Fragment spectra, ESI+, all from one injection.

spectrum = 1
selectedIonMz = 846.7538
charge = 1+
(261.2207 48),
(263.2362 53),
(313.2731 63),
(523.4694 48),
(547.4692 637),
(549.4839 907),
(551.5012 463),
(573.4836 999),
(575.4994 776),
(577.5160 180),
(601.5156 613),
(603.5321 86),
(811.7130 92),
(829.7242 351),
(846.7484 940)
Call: Level 3: TG 50:3 | C53H96O6 | [M+NH4]+. Eluted at 609 s.
Fragment ions: 846.7484 C53H100NO6+ (precursor) | 829.7242 C53H97O6+ (loss of NH3) | 811.7130 C53H95O5+ (loss of H2O + NH3) | 603.5321 C39H71O4+ | 601.5156 C39H69O4+ | 577.5160 C37H69O4+ | 551.5012 C35H67O4+ | 547.4692 C35H63O4+ | 523.4694 C33H63O4+ | 313.2731 C19H37O3+ | 263.2362 C18H31O+ | 261.2207 C18H29O+

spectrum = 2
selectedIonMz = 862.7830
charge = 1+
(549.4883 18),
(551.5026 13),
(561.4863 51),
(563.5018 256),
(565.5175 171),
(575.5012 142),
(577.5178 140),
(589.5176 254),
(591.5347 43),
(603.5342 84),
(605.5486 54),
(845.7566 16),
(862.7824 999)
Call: triacylglycerol; TG 51:2; C54H100O6; [M+NH4]+. Sum composition; the individual chains are not resolved. Eluted at 630 s.
Fragment ions: 862.7824 C54H104NO6+ (precursor) | 845.7566 C54H101O6+ (loss of NH3) | 605.5486 C39H73O4+ | 603.5342 C39H71O4+ | 591.5347 C38H71O4+ | 589.5176 C38H69O4+ | 577.5178 C37H69O4+ | 575.5012 C37H67O4+ | 565.5175 C36H69O4+ | 563.5018 C36H67O4+ | 561.4863 C36H65O4+ | 551.5026 C35H67O4+ | 549.4883 C35H65O4+

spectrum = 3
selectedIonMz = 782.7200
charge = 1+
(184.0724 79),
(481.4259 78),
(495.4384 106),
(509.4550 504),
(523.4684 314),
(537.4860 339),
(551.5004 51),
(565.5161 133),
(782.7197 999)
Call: [M+NH4]+ of TG 45:0, C48H92O6 (rule-based lipid annotation). Eluted at 609 s.
Fragment ions: 782.7197 C48H96NO6+ (precursor) | 565.5161 C36H69O4+ | 551.5004 C35H67O4+ | 537.4860 C34H65O4+ | 509.4550 C32H61O4+ | 495.4384 C31H59O4+ | 481.4259 C30H57O4+

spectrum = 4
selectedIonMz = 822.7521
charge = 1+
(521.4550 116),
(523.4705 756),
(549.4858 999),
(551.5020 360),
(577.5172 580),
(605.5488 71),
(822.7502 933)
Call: Level 3: TG 48:1 | C51H96O6 | [M+NH4]+. Only the total of carbons and double bonds is known. Eluted at 620 s.
Fragment ions: 822.7502 C51H100NO6+ (precursor) | 605.5488 C39H73O4+ | 577.5172 C37H69O4+ | 551.5020 C35H67O4+ | 549.4858 C35H65O4+ | 523.4705 C33H63O4+ | 521.4550 C33H61O4+

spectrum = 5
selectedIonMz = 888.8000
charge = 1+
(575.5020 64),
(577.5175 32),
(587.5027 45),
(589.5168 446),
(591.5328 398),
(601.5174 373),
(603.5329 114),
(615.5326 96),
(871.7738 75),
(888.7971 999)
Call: triacylglycerol; TG 53:3; C56H102O6; [M+NH4]+. Eluted at 630 s.
Fragment ions: 888.7971 C56H106NO6+ (precursor) | 871.7738 C56H103O6+ (loss of NH3) | 615.5326 C40H71O4+ | 603.5329 C39H71O4+ | 601.5174 C39H69O4+ | 591.5328 C38H71O4+ | 589.5168 C38H69O4+ | 587.5027 C38H67O4+ | 577.5175 C37H69O4+ | 575.5020 C37H67O4+

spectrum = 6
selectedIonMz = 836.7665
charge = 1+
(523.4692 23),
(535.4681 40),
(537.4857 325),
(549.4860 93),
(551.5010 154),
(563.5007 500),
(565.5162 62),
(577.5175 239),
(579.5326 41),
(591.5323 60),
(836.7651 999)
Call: Level 3: TG 49:1 | C52H98O6 | [M+NH4]+. Eluted at 627 s.
Fragment ions: 836.7651 C52H102NO6+ (precursor) | 591.5323 C38H71O4+ | 579.5326 C37H71O4+ | 577.5175 C37H69O4+ | 565.5162 C36H69O4+ | 563.5007 C36H67O4+ | 551.5010 C35H67O4+ | 549.4860 C35H65O4+ | 537.4857 C34H65O4+ | 523.4692 C33H63O4+

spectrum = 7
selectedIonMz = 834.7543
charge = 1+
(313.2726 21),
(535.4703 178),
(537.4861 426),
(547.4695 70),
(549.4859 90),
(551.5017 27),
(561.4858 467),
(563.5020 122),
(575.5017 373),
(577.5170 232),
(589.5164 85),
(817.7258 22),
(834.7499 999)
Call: [M+NH4]+ of TG 49:2, C52H96O6 (rule-based lipid annotation). Eluted at 614 s.
Fragment ions: 834.7499 C52H100NO6+ (precursor) | 817.7258 C52H97O6+ (loss of NH3) | 589.5164 C38H69O4+ | 577.5170 C37H69O4+ | 575.5017 C37H67O4+ | 563.5020 C36H67O4+ | 561.4858 C36H65O4+ | 551.5017 C35H67O4+ | 549.4859 C35H65O4+ | 547.4695 C35H63O4+ | 537.4861 C34H65O4+ | 535.4703 C34H63O4+ | 313.2726 C19H37O3+

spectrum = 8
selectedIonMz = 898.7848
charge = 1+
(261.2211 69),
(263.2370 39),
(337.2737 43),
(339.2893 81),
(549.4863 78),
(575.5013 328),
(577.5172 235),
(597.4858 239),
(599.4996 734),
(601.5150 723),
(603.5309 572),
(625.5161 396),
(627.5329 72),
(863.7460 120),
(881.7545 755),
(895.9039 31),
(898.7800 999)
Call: Level 3: TG 54:5 | C57H100O6 | [M+NH4]+. Eluted at 615 s.
Fragment ions: 898.7800 C57H104NO6+ (precursor) | 881.7545 C57H101O6+ (loss of NH3) | 863.7460 C57H99O5+ (loss of H2O + NH3) | 627.5329 C41H71O4+ | 625.5161 C41H69O4+ | 603.5309 C39H71O4+ | 599.4996 C39H67O4+ | 597.4858 C39H65O4+ | 577.5172 C37H69O4+ | 575.5013 C37H67O4+ | 549.4863 C35H65O4+ | 339.2893 C21H39O3+ | 337.2737 C21H37O3+ | 263.2370 C18H31O+ | 261.2211 C18H29O+

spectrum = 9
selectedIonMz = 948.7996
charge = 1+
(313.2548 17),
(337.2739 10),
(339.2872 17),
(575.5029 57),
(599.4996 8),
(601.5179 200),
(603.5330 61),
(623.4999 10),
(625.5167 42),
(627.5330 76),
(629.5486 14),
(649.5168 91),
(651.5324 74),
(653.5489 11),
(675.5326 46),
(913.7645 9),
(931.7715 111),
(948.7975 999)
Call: triacylglycerol; TG 58:8; C61H102O6; [M+NH4]+. Eluted at 613 s.
Fragment ions: 948.7975 C61H106NO6+ (precursor) | 931.7715 C61H103O6+ (loss of NH3) | 913.7645 C61H101O5+ (loss of H2O + NH3) | 675.5326 C45H71O4+ | 653.5489 C43H73O4+ | 651.5324 C43H71O4+ | 649.5168 C43H69O4+ | 629.5486 C41H73O4+ | 627.5330 C41H71O4+ | 625.5167 C41H69O4+ | 623.4999 C41H67O4+ | 603.5330 C39H71O4+ | 601.5179 C39H69O4+ | 599.4996 C39H67O4+ | 575.5029 C37H67O4+ | 339.2872 C21H39O3+ | 337.2739 C21H37O3+

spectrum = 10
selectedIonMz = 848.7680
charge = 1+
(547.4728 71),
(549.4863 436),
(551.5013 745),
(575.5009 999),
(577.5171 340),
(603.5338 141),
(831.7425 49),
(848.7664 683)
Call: Level 3: TG 50:2 | C53H98O6 | [M+NH4]+. Eluted at 622 s.
Fragment ions: 848.7664 C53H102NO6+ (precursor) | 831.7425 C53H99O6+ (loss of NH3) | 603.5338 C39H71O4+ | 577.5171 C37H69O4+ | 575.5009 C37H67O4+ | 551.5013 C35H67O4+ | 549.4863 C35H65O4+ | 547.4728 C35H63O4+

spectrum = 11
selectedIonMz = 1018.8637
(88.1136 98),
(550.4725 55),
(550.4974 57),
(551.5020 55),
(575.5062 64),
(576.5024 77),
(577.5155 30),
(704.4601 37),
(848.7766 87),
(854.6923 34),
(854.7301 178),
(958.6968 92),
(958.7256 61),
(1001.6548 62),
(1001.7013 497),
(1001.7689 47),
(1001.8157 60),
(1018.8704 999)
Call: No annotation. Eluted at 619 s.

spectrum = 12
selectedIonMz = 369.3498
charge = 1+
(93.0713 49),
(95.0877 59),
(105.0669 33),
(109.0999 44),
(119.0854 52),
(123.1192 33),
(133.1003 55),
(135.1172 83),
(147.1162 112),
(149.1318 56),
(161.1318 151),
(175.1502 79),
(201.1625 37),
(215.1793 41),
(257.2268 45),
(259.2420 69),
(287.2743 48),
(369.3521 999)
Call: The ion is C27H45+. Likely class: Steroids and steroid derivatives. (p = 1.00). Eluted at 617 s.
Fragment ions: 369.3521 C27H45+ (precursor) | 287.2743 C21H35+ (loss of C6H10) | 259.2420 C19H31+ | 257.2268 C19H29+ | 215.1793 C16H23+ | 161.1318 C12H17+ | 149.1318 C11H17+ | 147.1162 C11H15+ | 135.1172 C10H15+ | 133.1003 C10H13+ | 119.0854 C9H11+

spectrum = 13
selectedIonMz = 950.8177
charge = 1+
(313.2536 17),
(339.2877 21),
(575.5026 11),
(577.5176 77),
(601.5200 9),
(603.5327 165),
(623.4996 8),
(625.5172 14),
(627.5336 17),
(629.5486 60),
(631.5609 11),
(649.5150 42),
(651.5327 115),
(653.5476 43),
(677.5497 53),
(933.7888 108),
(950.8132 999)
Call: [M+NH4]+ of TG 58:7, C61H104O6 (rule-based lipid annotation). Eluted at 624 s.
Fragment ions: 950.8132 C61H108NO6+ (precursor) | 933.7888 C61H105O6+ (loss of NH3) | 677.5497 C45H73O4+ | 653.5476 C43H73O4+ | 651.5327 C43H71O4+ | 649.5150 C43H69O4+ | 629.5486 C41H73O4+ | 627.5336 C41H71O4+ | 625.5172 C41H69O4+ | 623.4996 C41H67O4+ | 603.5327 C39H71O4+ | 601.5200 C39H69O4+ | 577.5176 C37H69O4+ | 575.5026 C37H67O4+ | 339.2877 C21H39O3+ | 313.2536 C22H33O+

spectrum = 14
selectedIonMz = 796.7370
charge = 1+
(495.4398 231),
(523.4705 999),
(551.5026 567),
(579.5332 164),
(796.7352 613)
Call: Lipid: TG 46:0 (C49H94O6, [M+NH4]+). Eluted at 617 s.
Fragment ions: 796.7352 C49H98NO6+ (precursor) | 579.5332 C37H71O4+ | 551.5026 C35H67O4+ | 523.4705 C33H63O4+ | 495.4398 C31H59O4+

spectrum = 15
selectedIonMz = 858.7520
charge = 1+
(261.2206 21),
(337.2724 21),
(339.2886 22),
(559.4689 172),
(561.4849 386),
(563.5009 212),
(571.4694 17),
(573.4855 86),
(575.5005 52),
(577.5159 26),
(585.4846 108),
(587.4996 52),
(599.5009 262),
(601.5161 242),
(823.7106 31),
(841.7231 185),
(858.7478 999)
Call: Lipid: TG 51:4 (C54H96O6, [M+NH4]+). Eluted at 605 s.
Fragment ions: 858.7478 C54H100NO6+ (precursor) | 841.7231 C54H97O6+ (loss of NH3) | 601.5161 C39H69O4+ | 599.5009 C39H67O4+ | 585.4846 C38H65O4+ | 577.5159 C37H69O4+ | 575.5005 C37H67O4+ | 573.4855 C37H65O4+ | 571.4694 C37H63O4+ | 563.5009 C36H67O4+ | 561.4849 C36H65O4+ | 559.4689 C36H63O4+ | 339.2886 C21H39O3+ | 337.2724 C21H37O3+ | 261.2206 C18H29O+

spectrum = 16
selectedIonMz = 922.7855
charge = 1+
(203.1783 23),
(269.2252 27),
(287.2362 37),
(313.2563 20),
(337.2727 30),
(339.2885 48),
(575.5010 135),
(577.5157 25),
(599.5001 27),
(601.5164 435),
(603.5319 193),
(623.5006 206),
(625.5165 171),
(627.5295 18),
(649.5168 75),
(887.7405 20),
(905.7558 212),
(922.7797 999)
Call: triacylglycerol; TG 56:7; C59H100O6; [M+NH4]+. Eluted at 611 s.
Fragment ions: 922.7797 C59H104NO6+ (precursor) | 905.7558 C59H101O6+ (loss of NH3) | 649.5168 C43H69O4+ | 625.5165 C41H69O4+ | 623.5006 C41H67O4+ | 603.5319 C39H71O4+ | 601.5164 C39H69O4+ | 599.5001 C39H67O4+ | 577.5157 C37H69O4+ | 575.5010 C37H67O4+ | 339.2885 C21H39O3+ | 337.2727 C21H37O3+ | 287.2362 C20H31O+ | 269.2252 C20H29+ | 203.1783 C15H23+

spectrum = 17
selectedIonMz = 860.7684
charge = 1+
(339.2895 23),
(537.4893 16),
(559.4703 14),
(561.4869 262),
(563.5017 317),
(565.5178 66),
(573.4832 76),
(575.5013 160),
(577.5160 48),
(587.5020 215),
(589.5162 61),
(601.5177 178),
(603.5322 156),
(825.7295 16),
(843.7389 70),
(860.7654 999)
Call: triacylglycerol; TG 51:3; C54H98O6; [M+NH4]+. Eluted at 617 s.
Fragment ions: 860.7654 C54H102NO6+ (precursor) | 843.7389 C54H99O6+ (loss of NH3) | 825.7295 C54H97O5+ (loss of H2O + NH3) | 603.5322 C39H71O4+ | 601.5177 C39H69O4+ | 589.5162 C38H69O4+ | 587.5020 C38H67O4+ | 577.5160 C37H69O4+ | 575.5013 C37H67O4+ | 565.5178 C36H69O4+ | 563.5017 C36H67O4+ | 561.4869 C36H65O4+ | 559.4703 C36H63O4+ | 537.4893 C34H65O4+ | 339.2895 C21H39O3+

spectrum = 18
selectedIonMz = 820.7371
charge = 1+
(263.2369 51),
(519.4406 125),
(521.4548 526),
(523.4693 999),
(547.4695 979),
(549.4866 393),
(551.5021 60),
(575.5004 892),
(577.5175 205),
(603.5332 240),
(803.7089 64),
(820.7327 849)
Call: triacylglycerol; TG 48:2; C51H94O6; [M+NH4]+. Eluted at 607 s.
Fragment ions: 820.7327 C51H98NO6+ (precursor) | 803.7089 C51H95O6+ (loss of NH3) | 603.5332 C39H71O4+ | 577.5175 C37H69O4+ | 575.5004 C37H67O4+ | 551.5021 C35H67O4+ | 549.4866 C35H65O4+ | 547.4695 C35H63O4+ | 523.4693 C33H63O4+ | 521.4548 C33H61O4+ | 519.4406 C33H59O4+ | 263.2369 C18H31O+

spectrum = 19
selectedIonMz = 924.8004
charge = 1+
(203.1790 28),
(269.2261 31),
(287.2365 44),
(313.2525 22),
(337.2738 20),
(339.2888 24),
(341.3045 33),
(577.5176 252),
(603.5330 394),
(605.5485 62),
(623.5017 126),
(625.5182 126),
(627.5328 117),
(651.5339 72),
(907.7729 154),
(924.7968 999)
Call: Level 3: TG 56:6 | C59H102O6 | [M+NH4]+. Only the total of carbons and double bonds is known. Eluted at 623 s.
Fragment ions: 924.7968 C59H106NO6+ (precursor) | 907.7729 C59H103O6+ (loss of NH3) | 651.5339 C43H71O4+ | 627.5328 C41H71O4+ | 625.5182 C41H69O4+ | 623.5017 C41H67O4+ | 605.5485 C39H73O4+ | 603.5330 C39H71O4+ | 577.5176 C37H69O4+ | 341.3045 C21H41O3+ | 339.2888 C21H39O3+ | 337.2738 C21H37O3+ | 313.2525 C22H33O+ | 287.2365 C20H31O+ | 269.2261 C20H29+ | 203.1790 C15H23+

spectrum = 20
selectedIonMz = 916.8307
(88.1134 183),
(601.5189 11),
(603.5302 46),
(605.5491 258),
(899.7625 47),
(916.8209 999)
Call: No confident match or formula. Eluted at 610 s.

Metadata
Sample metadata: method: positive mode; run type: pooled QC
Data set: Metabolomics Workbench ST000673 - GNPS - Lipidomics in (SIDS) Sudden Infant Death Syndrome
